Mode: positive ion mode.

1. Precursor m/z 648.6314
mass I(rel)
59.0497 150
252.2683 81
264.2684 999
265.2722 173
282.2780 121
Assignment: Lipid: Cer 18:1;O2/24:1 (C42H81NO3, [M+H]+). Double-bond positions are not determined. RT = 413 s.
Peaks:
m/z 282.2780 C18H36NO+
m/z 264.2684 C18H34N+
m/z 252.2683 C17H34N+
m/z 59.0497 C3H7O+

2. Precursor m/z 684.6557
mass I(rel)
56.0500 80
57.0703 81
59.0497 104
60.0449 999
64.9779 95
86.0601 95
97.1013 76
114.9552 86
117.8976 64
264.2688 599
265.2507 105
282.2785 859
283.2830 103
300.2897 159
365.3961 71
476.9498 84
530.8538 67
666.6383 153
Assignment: C42H86NO5+; most likely C42H85NO5 as [M+H]+. No structure assigned. Class: Sphingolipids. RT = 413 s.
Peaks:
m/z 666.6383 C42H84NO4+
m/z 300.2897 C18H38NO2+
m/z 282.2785 C18H36NO+
m/z 264.2688 C18H34N+
m/z 97.1013 C7H13+
m/z 86.0601 C4H8NO+
m/z 60.0449 C2H6NO+
m/z 59.0497 C3H7O+
m/z 57.0703 C4H9+
m/z 56.0500 C3H6N+

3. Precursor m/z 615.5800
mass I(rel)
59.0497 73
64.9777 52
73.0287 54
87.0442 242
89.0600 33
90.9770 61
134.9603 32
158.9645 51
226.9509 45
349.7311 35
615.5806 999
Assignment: C38H76N2NaO2+; most likely C38H76N2O2 as [M+Na]+. No structure assigned. Another ion of the same compound would help confirm this. RT = 418 s.
Peaks:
m/z 615.5806 C38H76N2NaO2+ precursor
m/z 87.0442 C4H7O2+
m/z 73.0287 C3H5O2+
m/z 59.0497 C3H7O+

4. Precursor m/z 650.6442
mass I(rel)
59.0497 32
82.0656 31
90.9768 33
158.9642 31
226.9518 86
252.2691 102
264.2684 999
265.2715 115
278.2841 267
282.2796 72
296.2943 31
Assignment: [M+H]+ of Cer 18:1;O2/24:0, C42H83NO3 (rule-based lipid annotation). Double-bond positions are not determined. RT = 451 s.
Peaks:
m/z 282.2796 C18H36NO+
m/z 278.2841 C19H36N+
m/z 264.2684 C18H34N+
m/z 252.2691 C17H34N+

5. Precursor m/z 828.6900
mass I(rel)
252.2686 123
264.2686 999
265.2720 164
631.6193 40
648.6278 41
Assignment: [M+H]+ of HexCer 42:1;O3, C48H93NO9. RT = 451 s.
Peaks:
m/z 648.6278 C42H82NO3+
m/z 631.6193 C46H79+
m/z 264.2686 C18H34N+
m/z 252.2686 C17H34N+

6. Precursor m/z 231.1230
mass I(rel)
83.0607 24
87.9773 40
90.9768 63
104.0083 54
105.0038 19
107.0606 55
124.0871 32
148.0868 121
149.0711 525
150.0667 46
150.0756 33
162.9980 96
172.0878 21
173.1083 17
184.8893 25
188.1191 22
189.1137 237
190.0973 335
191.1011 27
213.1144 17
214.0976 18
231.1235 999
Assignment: Composition C12H15N4O+; not identified further. RT = 460 s.
Peaks:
m/z 231.1235 C12H15N4O+ precursor
m/z 190.0973 C10H12N3O+
m/z 189.1137 C10H13N4+
m/z 188.1191 C11H14N3+
m/z 172.0878 C10H10N3+
m/z 150.0667 C7H8N3O+
m/z 149.0711 C8H9N2O+
m/z 148.0868 C8H10N3+
m/z 124.0871 C6H10N3+
m/z 107.0606 C6H7N2+
m/z 83.0607 C4H7N2+

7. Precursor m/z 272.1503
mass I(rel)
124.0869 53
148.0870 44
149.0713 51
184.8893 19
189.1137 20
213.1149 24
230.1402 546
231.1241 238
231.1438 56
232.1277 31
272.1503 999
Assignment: Composition C14H18N5O+; not identified further. Another ion of the same compound would help confirm this. RT = 461 s.
Peaks:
m/z 272.1503 C14H18N5O+ precursor
m/z 231.1241 C12H15N4O+
m/z 230.1402 C12H16N5+
m/z 149.0713 C8H9N2O+
m/z 148.0870 C8H10N3+
m/z 124.0869 C6H10N3+

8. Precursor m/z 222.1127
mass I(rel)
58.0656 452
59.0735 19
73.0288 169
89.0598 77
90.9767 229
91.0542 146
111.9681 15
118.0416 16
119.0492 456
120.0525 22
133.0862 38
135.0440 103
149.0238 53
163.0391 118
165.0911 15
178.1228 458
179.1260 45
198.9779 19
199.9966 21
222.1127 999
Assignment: Composition C12H16NO3+; not identified further. RT = 502 s.
Candidates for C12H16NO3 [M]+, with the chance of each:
C[N+](C)(C)CC(=O)c1ccc(C(=O)O)cc1 (in silico), p=0.09
C[N+](C)(C)C(C(=O)O)C(=O)c1ccccc1 (in silico), p=0.07
other, p=0.84
Peaks:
m/z 222.1127 C12H16NO3+ precursor
m/z 178.1228 C11H16NO+
m/z 163.0391 C9H7O3+
m/z 149.0238 C8H5O3+
m/z 135.0440 C8H7O2+
m/z 119.0492 C8H7O+
m/z 91.0542 C7H7+
m/z 73.0288 C3H5O2+
m/z 58.0656 C3H8N+

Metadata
Species: Homo sapiens
Mass spectrometer: Q Exactive
Material: feces
Extract: ethanol-water (9:1)
Method: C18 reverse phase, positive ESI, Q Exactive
Time: day 5
Repository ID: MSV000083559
